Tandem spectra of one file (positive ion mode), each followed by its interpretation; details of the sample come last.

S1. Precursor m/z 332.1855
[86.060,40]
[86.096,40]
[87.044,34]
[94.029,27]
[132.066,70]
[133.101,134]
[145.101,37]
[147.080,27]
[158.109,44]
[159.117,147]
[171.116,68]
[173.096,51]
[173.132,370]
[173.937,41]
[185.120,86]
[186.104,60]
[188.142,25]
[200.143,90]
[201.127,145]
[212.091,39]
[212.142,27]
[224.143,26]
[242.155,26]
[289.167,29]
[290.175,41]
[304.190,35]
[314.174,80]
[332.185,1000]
Ion formula C19H26NO4+; adduct and structure open. Estimated probability 1.00. It comes off at 237 s.

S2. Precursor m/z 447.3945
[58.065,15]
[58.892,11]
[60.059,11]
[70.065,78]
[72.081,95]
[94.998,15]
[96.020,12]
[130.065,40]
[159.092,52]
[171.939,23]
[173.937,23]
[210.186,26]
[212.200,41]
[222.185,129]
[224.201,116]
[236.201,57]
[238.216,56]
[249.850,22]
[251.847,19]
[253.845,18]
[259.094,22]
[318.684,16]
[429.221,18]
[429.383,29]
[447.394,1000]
Tentative composition C28H51N2O2+. Estimated probability 0.85. It comes off at 252 s.

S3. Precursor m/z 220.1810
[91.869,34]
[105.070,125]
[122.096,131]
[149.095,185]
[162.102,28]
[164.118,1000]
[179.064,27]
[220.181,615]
Ion formula C13H22N3+; adduct and structure open. Estimated probability 0.97. It comes off at 254 s.

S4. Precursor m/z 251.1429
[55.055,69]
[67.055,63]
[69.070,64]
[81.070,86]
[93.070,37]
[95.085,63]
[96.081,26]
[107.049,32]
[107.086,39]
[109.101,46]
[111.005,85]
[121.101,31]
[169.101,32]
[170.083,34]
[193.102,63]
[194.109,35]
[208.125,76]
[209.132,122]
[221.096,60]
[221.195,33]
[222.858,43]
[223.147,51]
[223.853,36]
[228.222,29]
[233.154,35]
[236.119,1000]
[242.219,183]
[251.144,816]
Ion formula C18H19O+; adduct and structure open. Estimated probability 0.99. It comes off at 259 s.

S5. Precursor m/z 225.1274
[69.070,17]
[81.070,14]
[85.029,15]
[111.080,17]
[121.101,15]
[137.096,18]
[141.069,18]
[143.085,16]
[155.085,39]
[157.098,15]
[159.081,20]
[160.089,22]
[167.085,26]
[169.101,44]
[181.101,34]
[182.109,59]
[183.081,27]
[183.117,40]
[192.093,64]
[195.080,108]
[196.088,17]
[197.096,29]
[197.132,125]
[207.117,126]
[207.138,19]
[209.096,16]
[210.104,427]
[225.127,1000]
Ion formula C16H17O+; adduct and structure open. Estimated probability 0.99. It comes off at 267 s.

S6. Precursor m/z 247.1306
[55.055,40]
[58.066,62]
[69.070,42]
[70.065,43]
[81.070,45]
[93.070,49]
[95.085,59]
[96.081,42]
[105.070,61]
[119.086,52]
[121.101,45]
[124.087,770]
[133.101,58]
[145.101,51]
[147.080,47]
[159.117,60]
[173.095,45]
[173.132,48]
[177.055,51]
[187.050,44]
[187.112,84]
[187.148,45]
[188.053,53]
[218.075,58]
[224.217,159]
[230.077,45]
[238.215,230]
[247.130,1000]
Ion formula C13H20NaO3+; adduct and structure open. Another ion of the same compound would help confirm this. Estimated probability 0.96. It comes off at 268 s.

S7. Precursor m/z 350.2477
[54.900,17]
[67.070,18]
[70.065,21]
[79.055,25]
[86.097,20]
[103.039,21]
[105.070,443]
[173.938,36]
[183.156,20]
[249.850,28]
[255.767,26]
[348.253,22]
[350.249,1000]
Ion formula C24H32NO+; adduct and structure open. Likely class: Benzene and substituted derivatives. Estimated probability 0.95. It comes off at 269 s.

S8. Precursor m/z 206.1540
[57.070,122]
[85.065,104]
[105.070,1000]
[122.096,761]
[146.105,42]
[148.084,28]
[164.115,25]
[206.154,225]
Likely formula C13H19NO ([M+H]+, ion C13H20NO+). Likely class: Fatty Acyls. Estimated probability 0.99. It comes off at 269 s.
Possible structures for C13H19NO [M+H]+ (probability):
  N-(2-phenylethyl)pentanamide, CCCCC(=O)NCCc1ccccc1 0.19
  3-methyl-n-(2-phenylethyl)butanamide, CC(C)CC(=O)NCCc1ccccc1 0.19
  2-Methylbutyric acid 2-phenylethylamide, CCC(C)C(=O)NCCc1ccccc1 0.03
  something else 0.59

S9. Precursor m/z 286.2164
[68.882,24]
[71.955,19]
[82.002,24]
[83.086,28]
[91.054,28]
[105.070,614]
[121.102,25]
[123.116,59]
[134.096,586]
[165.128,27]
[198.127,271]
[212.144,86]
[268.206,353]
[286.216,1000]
Likely formula C19H27NO ([M+H]+, ion C19H28NO+). Estimated probability 0.84. It comes off at 272 s.
Possible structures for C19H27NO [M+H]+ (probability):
  CC1=CCC2CC1C(c1ccc(N(C)C)cc1)OC2(C)C 0.42
  CC12CCC(C(CNCCc3ccccc3)C1=O)C2(C)C (in silico) 0.04
  something else 0.54

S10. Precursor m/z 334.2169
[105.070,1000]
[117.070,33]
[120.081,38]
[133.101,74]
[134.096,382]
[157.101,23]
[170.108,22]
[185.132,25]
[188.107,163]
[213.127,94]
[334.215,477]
Ion formula C23H28NO+; adduct and structure open. Estimated probability 0.99. It comes off at 285 s.

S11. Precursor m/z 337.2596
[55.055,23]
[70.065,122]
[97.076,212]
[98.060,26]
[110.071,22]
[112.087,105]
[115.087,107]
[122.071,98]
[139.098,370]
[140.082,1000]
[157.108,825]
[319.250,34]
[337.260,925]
Tentative composition C18H33N4O2+. Estimated probability 0.64. It comes off at 285 s.

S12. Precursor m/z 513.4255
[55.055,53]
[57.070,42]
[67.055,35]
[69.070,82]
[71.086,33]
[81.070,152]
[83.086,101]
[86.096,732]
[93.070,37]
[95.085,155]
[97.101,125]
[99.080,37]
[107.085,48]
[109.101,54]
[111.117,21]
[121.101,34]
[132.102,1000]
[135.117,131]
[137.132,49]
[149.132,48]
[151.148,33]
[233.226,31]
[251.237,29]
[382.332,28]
Ion formula C29H57N2O5+; adduct and structure open. Likely class: Carboxylic acids and derivatives. Estimated probability 0.94. It comes off at 291 s.

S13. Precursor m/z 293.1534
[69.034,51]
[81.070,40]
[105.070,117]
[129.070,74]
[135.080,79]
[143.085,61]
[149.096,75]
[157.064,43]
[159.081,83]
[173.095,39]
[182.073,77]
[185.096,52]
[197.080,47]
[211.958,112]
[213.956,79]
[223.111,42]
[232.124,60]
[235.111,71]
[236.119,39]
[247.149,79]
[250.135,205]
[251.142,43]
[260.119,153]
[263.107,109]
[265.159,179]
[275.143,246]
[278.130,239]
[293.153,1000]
Tentative composition C20H21O2+. Estimated probability 0.89. It comes off at 294 s.

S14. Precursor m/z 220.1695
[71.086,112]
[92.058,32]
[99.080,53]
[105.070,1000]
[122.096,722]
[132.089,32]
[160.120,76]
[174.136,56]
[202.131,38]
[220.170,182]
Likely formula C14H21NO ([M+H]+, ion C14H22NO+). Likely class: Fatty Acyls. Estimated probability 0.98. It comes off at 306 s.
Possible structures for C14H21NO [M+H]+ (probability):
  3-methyl-N-(2-phenylethyl)pentanamide, CCC(C)CC(=O)NCCc1ccccc1 0.13
  Phenylethylamide 219.2, CCCCCC(=O)NCCc1ccccc1 0.09
  something else 0.78

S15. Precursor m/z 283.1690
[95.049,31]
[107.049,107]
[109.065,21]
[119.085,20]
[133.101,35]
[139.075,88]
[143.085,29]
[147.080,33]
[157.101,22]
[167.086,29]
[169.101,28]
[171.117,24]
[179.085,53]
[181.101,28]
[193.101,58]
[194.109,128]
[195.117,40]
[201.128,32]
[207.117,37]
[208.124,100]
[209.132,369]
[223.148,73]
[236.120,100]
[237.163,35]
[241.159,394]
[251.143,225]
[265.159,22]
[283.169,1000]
Ion formula C19H23O2+; adduct and structure open. Estimated probability 1.00. It comes off at 310 s.

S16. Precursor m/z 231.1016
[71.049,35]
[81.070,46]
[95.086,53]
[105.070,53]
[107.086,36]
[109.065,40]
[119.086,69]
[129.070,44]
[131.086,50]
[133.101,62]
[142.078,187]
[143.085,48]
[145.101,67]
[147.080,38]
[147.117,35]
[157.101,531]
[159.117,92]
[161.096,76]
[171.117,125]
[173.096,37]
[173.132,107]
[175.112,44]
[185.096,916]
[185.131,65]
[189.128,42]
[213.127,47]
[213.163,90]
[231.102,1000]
Ion formula C14H15O3+; adduct and structure open. Estimated probability 1.00. It comes off at 312 s.

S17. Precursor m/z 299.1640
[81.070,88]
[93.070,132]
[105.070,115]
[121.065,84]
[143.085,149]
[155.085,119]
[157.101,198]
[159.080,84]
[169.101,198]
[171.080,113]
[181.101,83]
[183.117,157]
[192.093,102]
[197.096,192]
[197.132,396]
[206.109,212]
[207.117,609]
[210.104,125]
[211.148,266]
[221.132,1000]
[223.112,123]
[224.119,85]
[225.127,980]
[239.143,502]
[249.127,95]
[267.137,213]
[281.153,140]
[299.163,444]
Ion formula C19H23O3+; adduct and structure open. Estimated probability 1.00. It comes off at 314 s.

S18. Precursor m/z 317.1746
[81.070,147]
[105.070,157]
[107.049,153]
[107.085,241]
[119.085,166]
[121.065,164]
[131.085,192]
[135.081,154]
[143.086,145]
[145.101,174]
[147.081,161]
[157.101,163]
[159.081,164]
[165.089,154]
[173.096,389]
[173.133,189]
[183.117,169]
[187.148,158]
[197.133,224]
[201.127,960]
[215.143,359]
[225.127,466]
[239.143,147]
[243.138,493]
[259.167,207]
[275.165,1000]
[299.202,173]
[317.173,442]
Ion formula C19H25O4+; adduct and structure open. Estimated probability 1.00. It comes off at 314 s.

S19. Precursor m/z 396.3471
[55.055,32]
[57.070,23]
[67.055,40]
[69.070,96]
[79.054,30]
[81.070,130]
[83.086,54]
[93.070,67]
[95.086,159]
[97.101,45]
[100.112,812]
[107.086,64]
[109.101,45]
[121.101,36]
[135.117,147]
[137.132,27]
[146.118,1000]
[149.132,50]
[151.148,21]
Level 3: related to FA 17:1 amide of leucine, with +CH2 (+14.0157 Da). So [M+H]+ of C24H45NO3. Reads as one more CH2 (methylated form or homolog). It comes off at 317 s.

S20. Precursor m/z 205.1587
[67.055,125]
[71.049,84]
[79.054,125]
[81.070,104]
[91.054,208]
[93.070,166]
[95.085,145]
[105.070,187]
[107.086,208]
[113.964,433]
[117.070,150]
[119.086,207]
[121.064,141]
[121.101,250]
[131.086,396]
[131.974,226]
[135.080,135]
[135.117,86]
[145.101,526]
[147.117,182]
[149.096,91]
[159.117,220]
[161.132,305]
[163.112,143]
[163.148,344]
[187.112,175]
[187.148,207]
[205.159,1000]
Ion formula C14H21O+; adduct and structure open. Estimated probability 1.00. It comes off at 319 s.

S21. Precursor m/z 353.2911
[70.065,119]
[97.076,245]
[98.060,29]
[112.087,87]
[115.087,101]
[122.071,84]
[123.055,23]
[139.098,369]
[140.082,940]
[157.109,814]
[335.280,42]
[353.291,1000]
Tentative composition C19H37N4O2+. Estimated probability 0.81. It comes off at 324 s.

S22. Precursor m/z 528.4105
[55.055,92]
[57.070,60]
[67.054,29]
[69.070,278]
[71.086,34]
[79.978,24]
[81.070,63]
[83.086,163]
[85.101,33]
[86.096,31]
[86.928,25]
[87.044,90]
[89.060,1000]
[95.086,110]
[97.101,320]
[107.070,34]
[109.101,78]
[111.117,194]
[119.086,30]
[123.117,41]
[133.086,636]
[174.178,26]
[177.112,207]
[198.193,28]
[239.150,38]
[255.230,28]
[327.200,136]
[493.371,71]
Likely formula C26H54O9 ([M+NH4]+, ion C26H58NO9+). Estimated probability 0.95. It comes off at 325 s.
Possible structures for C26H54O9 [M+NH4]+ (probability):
  CCCCCCCCCCC(O)COCCOCCOCCOCCOCCOCCOCCO 0.15
  OCCCCCCCCCCCCOCCOCCOCCOCCOCCOCCOCCO (in silico) 0.05
  CCCCCCCCCCCC(O)OCCOCCOCCOCCOCCOCCOCCO (in silico) 0.03
  something else 0.77

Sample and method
Source given for the study: environmental samples
Acquired on: Q Exactive
This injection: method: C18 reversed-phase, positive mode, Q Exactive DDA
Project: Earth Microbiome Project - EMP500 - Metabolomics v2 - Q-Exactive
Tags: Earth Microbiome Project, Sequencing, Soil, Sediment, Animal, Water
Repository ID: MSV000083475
